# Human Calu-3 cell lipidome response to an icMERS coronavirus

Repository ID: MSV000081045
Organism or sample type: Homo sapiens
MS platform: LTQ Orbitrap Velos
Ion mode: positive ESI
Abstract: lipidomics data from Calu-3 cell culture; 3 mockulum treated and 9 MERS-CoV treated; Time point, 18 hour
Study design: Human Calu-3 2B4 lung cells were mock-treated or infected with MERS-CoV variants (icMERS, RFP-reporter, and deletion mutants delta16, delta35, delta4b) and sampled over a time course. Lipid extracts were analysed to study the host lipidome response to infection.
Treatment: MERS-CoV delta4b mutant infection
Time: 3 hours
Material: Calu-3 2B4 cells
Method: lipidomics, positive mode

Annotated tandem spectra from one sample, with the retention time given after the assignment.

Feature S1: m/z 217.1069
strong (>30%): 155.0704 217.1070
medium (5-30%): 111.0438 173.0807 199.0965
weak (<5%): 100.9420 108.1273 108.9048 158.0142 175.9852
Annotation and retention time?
Best formula C10H16O5 as [M+H]+; not identified further. It comes off at 1.5 min.
Peaks:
  111.0438 = C6H7O2+ loss of C4H10O3
  155.0704 = C8H11O3+ loss of C2H6O2
  173.0807 = C8H13O4+ loss of C2H4O
  199.0965 = C10H15O4+ loss of H2O
  217.1070 = precursor

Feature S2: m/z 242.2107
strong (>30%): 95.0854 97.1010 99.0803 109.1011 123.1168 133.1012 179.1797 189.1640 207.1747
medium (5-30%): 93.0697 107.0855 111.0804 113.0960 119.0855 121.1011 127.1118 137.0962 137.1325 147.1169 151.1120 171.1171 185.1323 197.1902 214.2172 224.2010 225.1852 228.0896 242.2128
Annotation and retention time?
The ion is C14H28NO2+. Confidence 1.00. It comes off at 8.0 min.
Peaks:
  93.0697 = C7H9+ loss of C7H19NO2
  95.0854 = C7H11+ loss of C7H17NO2
  97.1010 = C7H13+ loss of C7H15NO2
  99.0803 = C6H11O+ loss of C8H17NO
  107.0855 = C8H11+ loss of C6H17NO2
  109.1011 = C8H13+ loss of C6H15NO2
  111.0804 = C7H11O+ loss of C7H17NO
  113.0960 = C7H13O+ loss of C7H15NO
  119.0855 = C9H11+ loss of C5H17NO2
  121.1011 = C9H13+ loss of C5H15NO2
  123.1168 = C9H15+ loss of C5H13NO2
  127.1118 = C8H15O+ loss of C6H13NO
  133.1012 = C10H13+ loss of C4H15NO2
  137.1325 = C10H17+ loss of C4H11NO2
  147.1169 = C11H15+ loss of C3H13NO2
  179.1797 = C13H23+ loss of CH5NO2
  189.1640 = C14H21+ loss of 2 H2O + NH3
  197.1902 = C13H25O+ loss of CH3NO
  207.1747 = C14H23O+ loss of H2O + NH3
  214.2172 = C13H28NO+ loss of CO
  224.2010 = C14H26NO+ loss of H2O
  225.1852 = C14H25O2+ loss of NH3
  242.2128 = precursor

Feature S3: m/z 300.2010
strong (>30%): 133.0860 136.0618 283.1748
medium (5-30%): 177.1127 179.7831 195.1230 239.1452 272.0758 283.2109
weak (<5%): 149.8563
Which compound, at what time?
Hexaethylene glycol, OCCOCCOCCOCCOCCOCCO; C12H26O7, [M+NH4]+. No standard was run. Confidence 0.97. It comes off at 3.1 min.
Peaks:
  133.0860 = C6H13O3+ (piece *CCOCCOCCO)
  195.1230 = C8H19O5+ (piece *OCCOCCOCCOCCO)
  283.1748 = C12H27O7+ loss of NH3
Chance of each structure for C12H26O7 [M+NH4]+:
  Hexaethylene glycol, OCCOCCOCCOCCOCCOCCO (97%)
  none of these (3%)

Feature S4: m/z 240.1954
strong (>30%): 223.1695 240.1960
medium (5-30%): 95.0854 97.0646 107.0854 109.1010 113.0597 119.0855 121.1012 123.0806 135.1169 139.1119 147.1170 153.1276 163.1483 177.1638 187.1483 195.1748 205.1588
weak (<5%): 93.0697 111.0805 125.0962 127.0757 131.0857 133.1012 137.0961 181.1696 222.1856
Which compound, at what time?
The ion is C14H26NO2+. Confidence 0.99. It comes off at 6.4 min.
Peaks:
  95.0854 = C7H11+ loss of C7H15NO2
  97.0646 = C6H9O+ loss of C8H17NO
  107.0854 = C8H11+ loss of C6H15NO2
  109.1010 = C8H13+ loss of C6H13NO2
  113.0597 = C6H9O2+ loss of C8H17N
  119.0855 = C9H11+ loss of C5H15NO2
  121.1012 = C9H13+ loss of C5H13NO2
  123.0806 = C8H11O+ loss of C6H15NO
  125.0962 = C8H13O+ loss of C6H13NO
  135.1169 = C10H15+ loss of C4H11NO2
  139.1119 = C9H15O+ loss of C5H11NO
  147.1170 = C11H15+ loss of C3H11NO2
  153.1276 = C10H17O+ loss of C4H9NO
  163.1483 = C12H19+ loss of C2H7NO2
  177.1638 = C13H21+ loss of CH5NO2
  187.1483 = C14H19+ loss of 2 H2O + NH3
  195.1748 = C13H23O+ loss of CH3NO
  205.1588 = C14H21O+ loss of H2O + NH3
  223.1695 = C14H23O2+ loss of NH3
  240.1960 = precursor

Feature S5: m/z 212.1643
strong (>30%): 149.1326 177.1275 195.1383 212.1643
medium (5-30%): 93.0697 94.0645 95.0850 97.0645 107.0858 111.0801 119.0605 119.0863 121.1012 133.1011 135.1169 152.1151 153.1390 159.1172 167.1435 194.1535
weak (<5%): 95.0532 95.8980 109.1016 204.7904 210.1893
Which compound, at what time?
The ion is C12H22NO2+. Confidence 0.98. It comes off at 5.2 min.
Peaks:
  93.0697 = C7H9+ loss of C5H13NO2
  94.0645 = C6H8N+ loss of C6H14O2
  95.0850 = C7H11+ loss of C5H11NO2
  97.0645 = C6H9O+ loss of C6H13NO
  107.0858 = C8H11+ loss of C4H11NO2
  109.1016 = C8H13+ loss of C4H9NO2
  111.0801 = C7H11O+ loss of C5H11NO
  119.0863 = C9H11+ loss of C3H11NO2
  121.1012 = C9H13+ loss of C3H9NO2
  133.1011 = C10H13+ loss of C2H9NO2
  135.1169 = C10H15+ loss of C2H7NO2
  149.1326 = C11H17+ loss of CH5NO2
  159.1172 = C12H15+ loss of 2 H2O + NH3
  167.1435 = C11H19O+ loss of CH3NO
  177.1275 = C12H17O+ loss of H2O + NH3
  194.1535 = C12H20NO+ loss of H2O
  195.1383 = C12H19O2+ loss of NH3
  212.1643 = precursor

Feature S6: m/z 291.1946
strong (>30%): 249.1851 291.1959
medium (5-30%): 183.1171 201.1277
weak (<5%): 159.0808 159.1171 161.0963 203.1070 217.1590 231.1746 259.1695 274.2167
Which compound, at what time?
The ion is C18H27O3+. Confidence 1.00. It comes off at 12.2 min.
Peaks:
  201.1277 = C14H17O+ loss of C4H10O2
  249.1851 = C16H25O2+ loss of C2H2O
  259.1695 = C17H23O2+ loss of CH4O
  291.1959 = precursor

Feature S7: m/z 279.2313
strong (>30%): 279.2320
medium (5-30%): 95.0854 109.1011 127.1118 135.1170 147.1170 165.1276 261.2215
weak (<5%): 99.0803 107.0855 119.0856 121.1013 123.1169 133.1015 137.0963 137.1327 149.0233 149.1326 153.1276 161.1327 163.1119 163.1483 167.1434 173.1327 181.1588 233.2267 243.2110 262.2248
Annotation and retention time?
The ion is C18H31O2+. Confidence 1.00. It comes off at 12.7 min.
Peaks:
  95.0854 = C7H11+ loss of C11H20O2
  99.0803 = C6H11O+ loss of C12H20O
  107.0855 = C8H11+ loss of C10H20O2
  109.1011 = C8H13+ loss of C10H18O2
  119.0856 = C9H11+ loss of C9H20O2
  121.1013 = C9H13+ loss of C9H18O2
  123.1169 = C9H15+ loss of C9H16O2
  127.1118 = C8H15O+ loss of C10H16O
  133.1015 = C10H13+ loss of C8H18O2
  135.1170 = C10H15+ loss of C8H16O2
  137.0963 = C9H13O+ loss of C9H18O
  137.1327 = C10H17+ loss of C8H14O2
  147.1170 = C11H15+ loss of C7H16O2
  149.1326 = C11H17+ loss of C7H14O2
  153.1276 = C10H17O+ loss of C8H14O
  161.1327 = C12H17+ loss of C6H14O2
  163.1119 = C11H15O+ loss of C7H16O
  163.1483 = C12H19+ loss of C6H12O2
  165.1276 = C11H17O+ loss of C7H14O
  167.1434 = C11H19O+ loss of C7H12O
  181.1588 = C12H21O+ loss of C6H10O
  233.2267 = C17H29+ loss of CH2O2
  243.2110 = C18H27+ loss of 2 H2O
  261.2215 = C18H29O+ loss of H2O
  279.2320 = precursor

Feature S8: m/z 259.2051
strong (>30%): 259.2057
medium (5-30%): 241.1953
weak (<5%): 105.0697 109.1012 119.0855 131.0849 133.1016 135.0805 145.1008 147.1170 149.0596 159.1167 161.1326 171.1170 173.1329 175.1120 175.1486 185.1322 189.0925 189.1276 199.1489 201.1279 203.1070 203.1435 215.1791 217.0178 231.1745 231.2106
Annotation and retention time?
The ion is C18H27O+. Confidence 1.00. It comes off at 9.9 min.
Peaks:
  105.0697 = C8H9+ loss of C10H18O
  109.1012 = C8H13+ loss of C10H14O
  119.0855 = C9H11+ loss of C9H16O
  131.0849 = C10H11+ loss of C8H16O
  133.1016 = C10H13+ loss of C8H14O
  135.0805 = C9H11O+ loss of C9H16
  145.1008 = C11H13+ loss of C7H14O
  147.1170 = C11H15+ loss of C7H12O
  159.1167 = C12H15+ loss of C6H12O
  161.1326 = C12H17+ loss of C6H10O
  171.1170 = C13H15+ loss of C5H12O
  173.1329 = C13H17+ loss of C5H10O
  175.1120 = C12H15O+ loss of C6H12
  175.1486 = C13H19+ loss of C5H8O
  185.1322 = C14H17+ loss of C4H10O
  189.1276 = C13H17O+ loss of C5H10
  199.1489 = C15H19+ loss of C3H8O
  201.1279 = C14H17O+ loss of C4H10
  203.1435 = C14H19O+ loss of C4H8
  215.1791 = C16H23+ loss of C2H4O
  231.1745 = C16H23O+ loss of C2H4
  231.2106 = C17H27+ loss of CO
  241.1953 = C18H25+ loss of H2O
  259.2057 = precursor

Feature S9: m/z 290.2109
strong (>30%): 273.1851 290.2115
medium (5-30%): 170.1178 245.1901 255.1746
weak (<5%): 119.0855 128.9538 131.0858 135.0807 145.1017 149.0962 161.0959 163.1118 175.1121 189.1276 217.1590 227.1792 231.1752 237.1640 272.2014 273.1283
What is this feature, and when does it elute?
The ion is C18H28NO2+. Confidence 1.00. It comes off at 5.2 min.
Peaks:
  161.0959 = C11H13O+ loss of C7H15NO
  170.1178 = C9H16NO2+ loss of C9H12
  175.1121 = C12H15O+ loss of C6H13NO
  237.1640 = C18H21+ loss of 2 H2O + NH3
  245.1901 = C17H25O+ loss of CH3NO
  255.1746 = C18H23O+ loss of H2O + NH3
  273.1851 = C18H25O2+ loss of NH3
  290.2115 = precursor

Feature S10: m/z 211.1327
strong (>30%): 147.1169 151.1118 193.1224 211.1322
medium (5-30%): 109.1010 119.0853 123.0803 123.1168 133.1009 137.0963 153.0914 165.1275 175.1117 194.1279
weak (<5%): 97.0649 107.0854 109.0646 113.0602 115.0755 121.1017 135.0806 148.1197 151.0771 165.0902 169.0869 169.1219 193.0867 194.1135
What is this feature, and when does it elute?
Likely formula C12H18O3 ([M+H]+, ion C12H19O3+). Confidence 0.84. It comes off at 4.2 min.
Peaks:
  107.0854 = C8H11+ loss of C4H8O3
  109.0646 = C7H9O+ loss of C5H10O2
  109.1010 = C8H13+ loss of C4H6O3
  115.0755 = C6H11O2+ loss of C6H8O
  119.0853 = C9H11+ loss of C3H8O3
  123.0803 = C8H11O+ loss of C4H8O2
  123.1168 = C9H15+ loss of C3H4O3
  133.1009 = C10H13+ loss of C2H6O3
  137.0963 = C9H13O+ loss of C3H6O2
  147.1169 = C11H15+ loss of CH2O2 + H2O
  151.1118 = C10H15O+ loss of C2H4O2
  153.0914 = C9H13O2+ loss of C3H6O
  165.1275 = C11H17O+ loss of CH2O2
  175.1117 = C12H15O+ loss of 2 H2O
  193.1224 = C12H17O2+ loss of H2O
  211.1322 = precursor

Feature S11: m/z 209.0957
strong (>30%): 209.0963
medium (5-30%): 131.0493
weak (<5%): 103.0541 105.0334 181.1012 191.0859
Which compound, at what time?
C15H12O, seen as [M+H]+. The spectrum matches Chalcone, O=C(C=Cc1ccccc1)c1ccccc1 (MSI level 2). It comes off at 11.2 min.
Peaks:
  103.0541 = C8H7+ (piece *C=Cc1ccccc1)
  105.0334 = C7H5O+ benzoyl
  131.0493 = C9H7O+ loss of C6H6
  181.1012 = C14H13+ loss of CO
  191.0859 = C15H11+ loss of H2O
  209.0963 = precursor

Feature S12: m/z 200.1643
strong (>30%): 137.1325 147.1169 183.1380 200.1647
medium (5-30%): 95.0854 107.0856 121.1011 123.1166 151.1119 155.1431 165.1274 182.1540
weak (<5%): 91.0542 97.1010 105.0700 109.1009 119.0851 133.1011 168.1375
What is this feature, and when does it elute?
The ion is C11H22NO2+. Confidence 0.97. It comes off at 4.3 min.
Peaks:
  95.0854 = C7H11+ loss of C4H11NO2
  105.0700 = C8H9+ loss of C3H13NO2
  107.0856 = C8H11+ loss of C3H11NO2
  121.1011 = C9H13+ loss of C2H9NO2
  123.1166 = C9H15+ loss of C2H7NO2
  133.1011 = C10H13+ loss of CH9NO2
  137.1325 = C10H17+ loss of CH5NO2
  147.1169 = C11H15+ loss of 2 H2O + NH3
  151.1119 = C10H15O+ loss of CH7NO
  155.1431 = C10H19O+ loss of CH3NO
  165.1274 = C11H17O+ loss of H2O + NH3
  182.1540 = C11H20NO+ loss of H2O
  183.1380 = C11H19O2+ loss of NH3
  200.1647 = precursor

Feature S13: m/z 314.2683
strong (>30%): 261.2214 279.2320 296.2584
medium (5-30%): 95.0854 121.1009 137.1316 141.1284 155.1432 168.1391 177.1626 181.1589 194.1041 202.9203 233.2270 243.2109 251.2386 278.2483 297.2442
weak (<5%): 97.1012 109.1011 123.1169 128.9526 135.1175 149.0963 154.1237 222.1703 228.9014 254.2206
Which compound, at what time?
The ion is C18H36NO3+. Confidence 1.00. It comes off at 10.6 min.
Peaks:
  95.0854 = C7H11+
  97.1012 = C7H13+
  109.1011 = C8H13+
  121.1009 = C9H13+ loss of C9H23NO3
  137.1316 = C10H17+ loss of C8H19NO3
  141.1284 = C9H17O+ loss of C9H19NO2
  149.0963 = C10H13O+ loss of C8H23NO2
  154.1237 = C9H16NO+ loss of C9H20O2
  155.1432 = C10H19O+ loss of C8H17NO2
  168.1391 = C10H18NO+ loss of C8H18O2
  181.1589 = C12H21O+ loss of C6H15NO2
  233.2270 = C17H29+ loss of CH7NO3
  243.2109 = C18H27+ loss of H9NO3
  261.2214 = C18H29O+ loss of 2 H2O + NH3
  278.2483 = C18H32NO+ loss of 2 H2O
  279.2320 = C18H31O2+ loss of H2O + NH3
  296.2584 = C18H34NO2+ loss of H2O

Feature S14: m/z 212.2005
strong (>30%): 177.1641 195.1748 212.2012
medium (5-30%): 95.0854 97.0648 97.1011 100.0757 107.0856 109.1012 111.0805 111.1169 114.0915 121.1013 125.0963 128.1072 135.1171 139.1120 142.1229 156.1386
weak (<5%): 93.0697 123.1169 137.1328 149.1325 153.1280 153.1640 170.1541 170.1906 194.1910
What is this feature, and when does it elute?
The ion is C13H26NO+. Confidence 0.99. It comes off at 12.8 min.
Peaks:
  93.0697 = C7H9+ loss of C6H17NO
  95.0854 = C7H11+ loss of C6H15NO
  97.0648 = C6H9O+ loss of C7H17N
  97.1011 = C7H13+ loss of C6H13NO
  100.0757 = C5H10NO+ loss of C8H16
  107.0856 = C8H11+ loss of C5H15NO
  109.1012 = C8H13+ loss of C5H13NO
  111.0805 = C7H11O+ loss of C6H15N
  111.1169 = C8H15+ loss of C5H11NO
  114.0915 = C6H12NO+ loss of C7H14
  123.1169 = C9H15+ loss of C4H11NO
  125.0963 = C8H13O+ loss of C5H13N
  128.1072 = C7H14NO+ loss of C6H12
  135.1171 = C10H15+ loss of C3H11NO
  137.1328 = C10H17+ loss of C3H9NO
  139.1120 = C9H15O+ loss of C4H11N
  142.1229 = C8H16NO+ loss of C5H10
  149.1325 = C11H17+ loss of C2H9NO
  153.1640 = C11H21+ loss of C2H5NO
  156.1386 = C9H18NO+ loss of C4H8
  170.1906 = C11H24N+ loss of C2H2O
  177.1641 = C13H21+ loss of H2O + NH3
  195.1748 = C13H23O+ loss of NH3
  212.2012 = precursor

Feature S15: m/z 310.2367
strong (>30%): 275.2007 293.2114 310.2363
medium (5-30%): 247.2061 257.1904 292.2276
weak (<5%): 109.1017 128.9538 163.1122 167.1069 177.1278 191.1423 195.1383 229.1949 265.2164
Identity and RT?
The ion is C18H32NO3+. Confidence 0.99. It comes off at 8.0 min.
Peaks:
  247.2061 = C17H27O+ loss of CH5NO2
  257.1904 = C18H25O+ loss of 2 H2O + NH3
  275.2007 = C18H27O2+ loss of H2O + NH3
  292.2276 = C18H30NO2+ loss of H2O
  293.2114 = C18H29O3+ loss of NH3
  310.2363 = precursor

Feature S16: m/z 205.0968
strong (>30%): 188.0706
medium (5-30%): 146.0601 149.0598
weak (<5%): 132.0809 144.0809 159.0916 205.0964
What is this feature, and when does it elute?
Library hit: Tryptophan; C11H12N2O2; [M+H]+; NC(Cc1c[nH]c2ccccc12)C(=O)O. The isomer O=C(O)CNCc1c[nH]c2ccccc12 fits about as well. It comes off at 3.8 min.
Peaks:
  132.0809 = C9H10N+ loss of C2H3NO2
  144.0809 = C10H10N+ loss of CH3NO2
  146.0601 = C9H8NO+ loss of C2H5NO
  159.0916 = C10H11N2+ loss of CH2O2
  188.0706 = C11H10NO2+ loss of NH3
  205.0964 = precursor

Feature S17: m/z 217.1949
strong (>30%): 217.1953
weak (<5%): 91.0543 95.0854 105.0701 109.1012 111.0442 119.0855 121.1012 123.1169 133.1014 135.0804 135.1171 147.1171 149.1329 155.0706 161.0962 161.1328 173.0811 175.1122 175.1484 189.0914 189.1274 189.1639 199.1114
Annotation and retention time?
The ion is C16H25+. Confidence 1.00. It comes off at 9.0 min.
Peaks:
  91.0543 = C7H7+ loss of C9H18
  95.0854 = C7H11+ loss of C9H14
  105.0701 = C8H9+ loss of C8H16
  109.1012 = C8H13+ loss of C8H12
  119.0855 = C9H11+ loss of C7H14
  121.1012 = C9H13+ loss of C7H12
  123.1169 = C9H15+ loss of C7H10
  133.1014 = C10H13+ loss of C6H12
  135.1171 = C10H15+ loss of C6H10
  147.1171 = C11H15+ loss of C5H10
  149.1329 = C11H17+ loss of C5H8
  161.1328 = C12H17+ loss of C4H8
  175.1484 = C13H19+ loss of C3H6
  189.1639 = C14H21+ loss of C2H4
  217.1953 = precursor

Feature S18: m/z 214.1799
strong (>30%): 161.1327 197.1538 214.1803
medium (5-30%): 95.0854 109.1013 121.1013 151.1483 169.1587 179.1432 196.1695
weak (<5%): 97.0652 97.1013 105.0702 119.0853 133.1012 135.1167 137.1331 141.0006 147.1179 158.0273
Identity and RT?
The ion is C12H24NO2+. Confidence 0.99. It comes off at 5.1 min.
Peaks:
  95.0854 = C7H11+ loss of C5H13NO2
  109.1013 = C8H13+ loss of C4H11NO2
  121.1013 = C9H13+ loss of C3H11NO2
  151.1483 = C11H19+ loss of CH5NO2
  161.1327 = C12H17+ loss of 2 H2O + NH3
  169.1587 = C11H21O+ loss of CH3NO
  179.1432 = C12H19O+ loss of H2O + NH3
  196.1695 = C12H22NO+ loss of H2O
  197.1538 = C12H21O2+ loss of NH3
  214.1803 = precursor

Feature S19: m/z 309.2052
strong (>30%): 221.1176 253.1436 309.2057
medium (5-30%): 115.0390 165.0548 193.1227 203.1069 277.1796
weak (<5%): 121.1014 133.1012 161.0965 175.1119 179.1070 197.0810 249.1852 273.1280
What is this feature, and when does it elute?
The ion is C18H29O4+. Confidence 0.99. It comes off at 10.9 min.
Peaks:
  115.0390 = C5H7O3+ loss of C13H22O
  165.0548 = C9H9O3+ loss of C9H20O
  175.1119 = C12H15O+ loss of C6H14O3
  193.1227 = C12H17O2+ loss of C6H12O2
  197.0810 = C10H13O4+ loss of C8H16
  221.1176 = C13H17O3+ loss of C5H12O
  253.1436 = C14H21O4+ loss of C4H8
  277.1796 = C17H25O3+ loss of CH4O
  309.2057 = precursor
